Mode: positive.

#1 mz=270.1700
{"mz_values": [67.0549, 69.0705, 72.0451, 79.0548, 81.0705, 83.0860, 93.0703, 95.0860, 97.0652, 107.0859, 109.1014, 111.0807, 119.0856, 133.1013, 135.1168, 153.1273, 161.1325, 206.1542, 222.1486, 224.1644, 234.1488, 252.1592], "intensity_values": [9, 25, 6, 8, 11, 8, 16, 11, 12, 13, 6, 5, 6, 4, 27, 6, 8, 5, 4, 30, 10, 100], "ion": ["C5H7+", "C5H9+", "C3H6NO+", "C6H7+", "C6H9+", "C6H11+", "C7H9+", "C7H11+", "C6H9O+", "C8H11+", "C8H13+", "C7H11O+", "C9H11+", "C10H13+", "C10H15+", "C10H17O+", "C12H17+", "C13H20NO+ (loss of CH2O2 + H2O)", "", "C13H22NO2+ (loss of CH2O2)", "C14H20NO2+ (loss of 2 H2O)", "C14H22NO3+ (loss of H2O)"]}
Interpretation: Ion C14H24NO4+, likely [M+H]+ of C14H23NO4; structure open. CE 35.
